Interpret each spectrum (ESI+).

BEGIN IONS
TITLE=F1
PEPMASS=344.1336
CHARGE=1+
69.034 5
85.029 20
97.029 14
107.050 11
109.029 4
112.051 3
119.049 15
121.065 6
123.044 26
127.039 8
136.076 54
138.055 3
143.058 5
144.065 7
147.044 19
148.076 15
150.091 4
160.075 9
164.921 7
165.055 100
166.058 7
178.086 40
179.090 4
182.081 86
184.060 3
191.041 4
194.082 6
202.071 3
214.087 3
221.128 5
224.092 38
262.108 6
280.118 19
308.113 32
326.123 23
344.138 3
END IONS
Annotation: The ion is C15H22NO8+. Confidence 1.00. Retention time: 0.4 min.
Fragment ions: 69.034 C4H5O+; 85.029 C4H5O2+; 97.029 C5H5O2+; 107.050 C7H7O+; 119.049 C8H7O+; 121.065 C8H9O+; 123.044 C7H7O2+; 127.039 C6H7O3+; 136.076 C8H10NO+; 144.065 C6H10NO3+; 147.044 C9H7O2+ (loss of C6H15NO6); 148.076 C9H10NO+ (loss of C6H12O7); 150.091 C9H12NO+ (loss of C6H10O7); 160.075 C10H10NO+ (loss of C5H12O7); 165.055 C9H9O3+ (loss of C6H13NO5); 178.086 C10H12NO2+ (loss of C5H10O6); 182.081 C9H12NO3+ (loss of C6H10O5); 194.082 C10H12NO3+ (loss of C5H10O5); 224.092 C11H14NO4+ (loss of C4H8O4); 262.108 C14H16NO4+ (loss of CH6O4); 280.118 C14H18NO5+ (loss of CH2O2 + H2O); 308.113 C15H18NO6+ (loss of 2 H2O); 326.123 C15H20NO7+ (loss of H2O); 344.138 C15H22NO8+ (precursor)

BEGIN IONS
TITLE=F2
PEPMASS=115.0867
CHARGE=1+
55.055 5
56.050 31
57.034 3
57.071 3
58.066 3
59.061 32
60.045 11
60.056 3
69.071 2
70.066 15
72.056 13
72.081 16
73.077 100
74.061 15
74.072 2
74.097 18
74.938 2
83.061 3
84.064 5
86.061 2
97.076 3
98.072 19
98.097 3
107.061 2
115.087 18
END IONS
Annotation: Likely formula C5H10N2O ([M+H]+, ion C5H11N2O+). Confidence 0.96. Retention time: 11.8 min.
Fragment ions: 55.055 C4H7+ (loss of CH4N2O); 56.050 C3H6N+ (loss of C2H5NO); 59.061 C2H7N2+ (loss of C3H4O); 60.045 C2H6NO+ (loss of C3H5N); 70.066 C4H8N+ (loss of CH3NO); 72.081 C4H10N+ (loss of HNCO); 73.077 C3H9N2+ (loss of C2H2O); 74.061 C3H8NO+ (loss of C2H3N); 115.087 C5H11N2O+ (precursor)

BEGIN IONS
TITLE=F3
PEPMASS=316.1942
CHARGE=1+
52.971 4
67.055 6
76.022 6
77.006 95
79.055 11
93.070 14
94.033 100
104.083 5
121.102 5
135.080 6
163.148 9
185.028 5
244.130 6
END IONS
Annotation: The ion is C16H30NO3S+. Confidence 0.92. Retention time: 4.3 min.
Fragment ions: 67.055 C5H7+; 76.022 C2H6NS+; 77.006 C2H5OS+; 79.055 C6H7+; 93.070 C7H9+; 94.033 C2H8NOS+; 121.102 C9H13+ (loss of C7H17NO3S); 135.080 C9H11O+ (loss of C7H19NO2S); 163.148 C12H19+ (loss of C4H11NO3S)

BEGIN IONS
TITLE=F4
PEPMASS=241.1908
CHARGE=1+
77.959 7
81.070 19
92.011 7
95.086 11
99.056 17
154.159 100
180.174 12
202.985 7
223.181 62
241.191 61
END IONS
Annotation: The ion is C13H25N2O2+. Confidence 0.98. Retention time: 4.7 min.
Fragment ions: 81.070 C6H9+ (loss of C7H16N2O2); 95.086 C7H11+ (loss of C6H14N2O2); 99.056 C4H7N2O+ (loss of C9H18O); 154.159 C10H20N+ (loss of C3H5NO2); 180.174 C12H22N+ (loss of CH3NO2); 223.181 C13H23N2O+ (loss of H2O); 241.191 C13H25N2O2+ (precursor)

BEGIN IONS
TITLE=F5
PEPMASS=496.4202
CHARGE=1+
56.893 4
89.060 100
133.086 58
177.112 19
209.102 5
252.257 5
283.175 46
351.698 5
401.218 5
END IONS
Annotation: Likely formula C26H54O7 ([M+NH4]+, ion C26H58NO7+). Class: Organooxygen compounds. Confidence 0.91. Retention time: 7.8 min.
Fragment ions: 209.102 C8H17O6+; 283.175 C12H27O7+
Chance of each structure for C26H54O7 [M+NH4]+: 3,6,9,12,15,18-Hexaoxadotriacontan-1-ol, CCCCCCCCCCCCCCOCCOCCOCCOCCOCCOCCO: 0.30; CCCCCCCCCCCCC(C)OCCOCCOCCOCCOCCOCCO (in silico): 0.07; other: 0.63

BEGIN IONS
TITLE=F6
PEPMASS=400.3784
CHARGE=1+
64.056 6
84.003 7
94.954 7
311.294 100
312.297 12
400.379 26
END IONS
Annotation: The ion is C24H50NO3+. Confidence 0.93. Retention time: 7.6 min.
Fragment ions: 311.294 C20H39O2+ (loss of C4H11NO); 400.379 C24H50NO3+ (precursor)

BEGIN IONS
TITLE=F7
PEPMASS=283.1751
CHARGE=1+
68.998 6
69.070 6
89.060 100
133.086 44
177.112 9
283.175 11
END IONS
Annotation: The ion is C12H27O7+. Possibly formed in the source. Confidence 1.00. Retention time: 7.4 min.
Fragment ions: 68.998 C3HO2+; 69.070 C5H9+; 89.060 C4H9O2+ (loss of C8H18O5); 133.086 C6H13O3+ (loss of C6H14O4); 177.112 C8H17O4+ (loss of C4H10O3); 283.175 C12H27O7+ (precursor)

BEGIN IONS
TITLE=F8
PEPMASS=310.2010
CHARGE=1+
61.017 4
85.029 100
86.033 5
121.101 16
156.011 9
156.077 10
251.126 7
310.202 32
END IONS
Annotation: The ion is C17H28NO4+. Confidence 0.94. Retention time: 3.9 min.
Fragment ions: 85.029 C4H5O2+; 121.101 C9H13+ (loss of C8H15NO4); 310.202 C17H28NO4+ (precursor)

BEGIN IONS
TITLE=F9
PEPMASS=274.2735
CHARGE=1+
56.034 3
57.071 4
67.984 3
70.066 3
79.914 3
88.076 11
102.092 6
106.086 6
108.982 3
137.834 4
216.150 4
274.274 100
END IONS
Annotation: The ion is C16H36NO2+. Confidence 0.99. Retention time: 11.8 min.
Fragment ions: 57.071 C4H9+; 70.066 C4H8N+; 88.076 C4H10NO+ (loss of C12H26O); 102.092 C5H12NO+ (loss of C11H24O); 106.086 C4H12NO2+ (loss of C12H24); 274.274 C16H36NO2+ (precursor)
Chance of each structure: Palmitic acid, CCCCCCCCCCCCCCCC(=O)O as [M+NH4]+: 0.30; Lauryldiethanolamine, CCCCCCCCCCCCN(CCO)CCO as [M+H]+: 0.30; other: 0.40

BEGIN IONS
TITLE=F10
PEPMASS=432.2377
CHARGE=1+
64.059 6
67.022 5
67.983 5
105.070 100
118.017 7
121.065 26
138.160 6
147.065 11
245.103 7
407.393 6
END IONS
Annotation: Likely formula C24H30O6 ([M+NH4]+, ion C24H34NO6+). Confidence 0.95. Retention time: 5.1 min.
Fragment ions: 105.070 C8H9+; 121.065 C8H9O+; 147.065 C6H11O4+; 245.103 C11H17O6+ (loss of C13H17N)

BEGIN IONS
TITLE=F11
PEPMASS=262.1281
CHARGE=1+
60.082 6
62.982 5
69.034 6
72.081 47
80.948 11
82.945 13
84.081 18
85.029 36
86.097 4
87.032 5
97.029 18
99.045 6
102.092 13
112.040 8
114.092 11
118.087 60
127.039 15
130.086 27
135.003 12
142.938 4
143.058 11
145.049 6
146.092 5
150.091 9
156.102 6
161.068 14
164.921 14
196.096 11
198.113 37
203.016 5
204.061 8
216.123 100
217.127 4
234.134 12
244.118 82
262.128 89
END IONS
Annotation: Ion formula probably C11H20NO6+. Class: Carboxylic acids and derivatives. Confidence 0.76. Retention time: 0.3 min.
Fragment ions: 60.082 C3H10N+; 69.034 C4H5O+ (loss of C7H15NO5); 72.081 C4H10N+ (loss of C7H10O6); 84.081 C5H10N+ (loss of C6H10O6); 85.029 C4H5O2+ (loss of C7H15NO4); 86.097 C5H12N+ (loss of C6H8O6); 97.029 C5H5O2+ (loss of C6H15NO4); 99.045 C5H7O2+ (loss of C6H13NO4); 102.092 C5H12NO+ (loss of C6H8O5); 112.040 C5H6NO2+ (loss of C6H14O4); 114.092 C6H12NO+ (loss of C5H8O5); 118.087 C5H12NO2+ (loss of C6H8O4); 127.039 C6H7O3+ (loss of C5H13NO3); 130.086 C6H12NO2+ (loss of C5H8O4); 145.049 C6H9O4+ (loss of C5H11NO2); 150.091 C9H12NO+ (loss of C2H8O5); 156.102 C8H14NO2+ (loss of C3H6O4); 196.096 C10H14NO3+ (loss of CH6O3); 198.113 C10H16NO3+ (loss of CH2O2 + H2O); 216.123 C10H18NO4+ (loss of CH2O2); 234.134 C10H20NO5+ (loss of CO); 244.118 C11H18NO5+ (loss of H2O); 262.128 C11H20NO6+ (precursor)
Chance of each structure for C11H21NO7 [M+H-H2O]+: N-(1-Deoxy-1-fructosyl)valine, CC(C)C(NCC1(O)OC(CO)C(O)C1O)C(=O)O: 0.18; CC(C)C(NCC(=O)C(O)C(O)C(O)CO)C(=O)O: 0.06; other: 0.76

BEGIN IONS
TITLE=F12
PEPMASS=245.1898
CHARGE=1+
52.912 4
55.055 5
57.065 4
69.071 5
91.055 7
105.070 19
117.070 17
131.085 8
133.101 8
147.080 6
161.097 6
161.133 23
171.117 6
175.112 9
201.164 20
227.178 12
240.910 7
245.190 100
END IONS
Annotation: The ion is C17H25O+. Confidence 1.00. Retention time: 5.8 min.
Fragment ions: 55.055 C4H7+ (loss of C13H18O); 69.071 C5H9+ (loss of C12H16O); 91.055 C7H7+ (loss of C10H18O); 105.070 C8H9+ (loss of C9H16O); 117.070 C9H9+ (loss of C8H16O); 131.085 C10H11+ (loss of C7H14O); 133.101 C10H13+ (loss of C7H12O); 147.080 C10H11O+ (loss of C7H14); 161.133 C12H17+ (loss of C5H8O); 171.117 C13H15+ (loss of C4H10O); 175.112 C12H15O+ (loss of C5H10); 201.164 C15H21+ (loss of C2H4O); 245.190 C17H25O+ (precursor)

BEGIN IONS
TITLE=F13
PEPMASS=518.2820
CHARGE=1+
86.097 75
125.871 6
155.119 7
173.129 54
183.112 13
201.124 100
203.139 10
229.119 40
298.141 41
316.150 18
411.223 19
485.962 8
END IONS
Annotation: Likely formula C22H39N5O9 ([M+H]+, ion C22H40N5O9+). Confidence 0.99. Retention time: 2.7 min.
Fragment ions: 86.097 C5H12N+; 155.119 C8H15N2O+; 173.129 C8H17N2O2+; 201.124 C9H17N2O3+; 203.139 C9H19N2O3+; 229.119 C10H17N2O4+; 298.141 C13H20N3O5+; 316.150 C13H22N3O6+

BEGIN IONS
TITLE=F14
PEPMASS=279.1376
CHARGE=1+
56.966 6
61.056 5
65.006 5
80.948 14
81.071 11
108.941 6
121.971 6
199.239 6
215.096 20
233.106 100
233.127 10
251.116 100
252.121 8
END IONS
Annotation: Unassigned. Retention time: 5.4 min.

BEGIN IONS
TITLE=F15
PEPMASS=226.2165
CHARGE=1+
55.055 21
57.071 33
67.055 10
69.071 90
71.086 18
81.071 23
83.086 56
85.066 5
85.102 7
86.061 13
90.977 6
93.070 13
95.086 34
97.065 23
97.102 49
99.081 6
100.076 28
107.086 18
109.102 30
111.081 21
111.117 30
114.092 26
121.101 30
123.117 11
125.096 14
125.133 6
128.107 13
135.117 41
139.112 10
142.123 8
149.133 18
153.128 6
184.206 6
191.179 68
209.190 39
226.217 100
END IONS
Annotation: The ion is C14H28NO+. Confidence 1.00. Retention time: 6.3 min.
Fragment ions: 55.055 C4H7+ (loss of C10H21NO); 57.071 C4H9+ (loss of C10H19NO); 67.055 C5H7+ (loss of C9H21NO); 69.071 C5H9+ (loss of C9H19NO); 71.086 C5H11+ (loss of C9H17NO); 81.071 C6H9+ (loss of C8H19NO); 83.086 C6H11+ (loss of C8H17NO); 85.066 C5H9O+ (loss of C9H19N); 85.102 C6H13+ (loss of C8H15NO); 86.061 C4H8NO+ (loss of C10H20); 93.070 C7H9+ (loss of C7H19NO); 95.086 C7H11+ (loss of C7H17NO); 97.065 C6H9O+ (loss of C8H19N); 97.102 C7H13+ (loss of C7H15NO); 99.081 C6H11O+ (loss of C8H17N); 100.076 C5H10NO+ (loss of C9H18); 107.086 C8H11+ (loss of C6H17NO); 109.102 C8H13+ (loss of C6H15NO); 111.081 C7H11O+ (loss of C7H17N); 111.117 C8H15+ (loss of C6H13NO); 114.092 C6H12NO+ (loss of C8H16); 121.101 C9H13+ (loss of C5H15NO); 123.117 C9H15+ (loss of C5H13NO); 125.096 C8H13O+ (loss of C6H15N); 125.133 C9H17+ (loss of C5H11NO); 128.107 C7H14NO+ (loss of C7H14); 139.112 C9H15O+ (loss of C5H13N); 142.123 C8H16NO+ (loss of C6H12); 149.133 C11H17+ (loss of C3H11NO); 153.128 C10H17O+ (loss of C4H11N); 184.206 C12H26N+ (loss of C2H2O); 191.179 C14H23+ (loss of H2O + NH3); 209.190 C14H25O+ (loss of NH3); 226.217 C14H28NO+ (precursor)

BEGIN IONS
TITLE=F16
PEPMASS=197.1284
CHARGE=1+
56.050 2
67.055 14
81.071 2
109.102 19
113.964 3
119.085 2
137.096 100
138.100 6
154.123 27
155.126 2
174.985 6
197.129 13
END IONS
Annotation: The ion is C10H17N2O2+. Confidence 1.00. Retention time: 2.6 min.
Fragment ions: 67.055 C5H7+ (loss of C5H10N2O2); 109.102 C8H13+ (loss of C2H4N2O2); 137.096 C9H13O+ (loss of CH4N2O); 154.123 C9H16NO+ (loss of HNCO); 197.129 C10H17N2O2+ (precursor)

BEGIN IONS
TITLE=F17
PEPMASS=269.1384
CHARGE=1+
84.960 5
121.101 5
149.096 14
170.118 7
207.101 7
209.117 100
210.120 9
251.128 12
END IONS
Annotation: Likely formula C14H20O5 ([M+H]+, ion C14H21O5+). Confidence 0.93. Retention time: 4.4 min.
Fragment ions: 121.101 C9H13+ (loss of C5H8O5); 149.096 C10H13O+ (loss of C4H8O4); 207.101 C12H15O3+ (loss of C2H6O2); 209.117 C12H17O3+ (loss of C2H4O2); 251.128 C14H19O4+ (loss of H2O)
Chance of each structure for C14H20O5 [M+H]+: 3,4-dimethyl-5-carboxyethyl-2-furanpentanoic acid, Cc1c(CCCCC(=O)O)oc(CCC(=O)O)c1C: 0.45; CCCCCc1oc(CCC(=O)O)c(C(=O)O)c1C: 0.21; 2-[3-(carboxymethyl)-5-hydroxy-1-adamantyl]acetic acid, O=C(O)CC12CC3CC(O)(C1)CC(CC(=O)O)(C3)C2: 0.04; CC1CCC2CC(=O)OC3OC4(C)CCC1C23OO4: 0.03; other: 0.27

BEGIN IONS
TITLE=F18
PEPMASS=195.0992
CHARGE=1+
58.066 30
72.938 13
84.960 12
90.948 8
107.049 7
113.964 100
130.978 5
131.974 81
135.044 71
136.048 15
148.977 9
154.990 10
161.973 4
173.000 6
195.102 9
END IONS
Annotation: Unassigned. Retention time: 3.5 min.

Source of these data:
Species: Rattus norvegicus
Acquired on: Q Exactive
Study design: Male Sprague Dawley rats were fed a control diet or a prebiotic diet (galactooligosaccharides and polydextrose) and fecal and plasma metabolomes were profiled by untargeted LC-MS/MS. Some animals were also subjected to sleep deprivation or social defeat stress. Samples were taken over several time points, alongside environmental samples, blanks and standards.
Extract: methanol-water methanol-water (4:1)
Strain: Sprague Dawley
Latitude and longitude as deposited: 42.06 N, 87.67 W
Material: blood plasma
Treatment: control diet
Time: time point 4
Sleep: ad libitum
Method: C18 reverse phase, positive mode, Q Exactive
Dataset: ONR Primary - Stool and Plasma
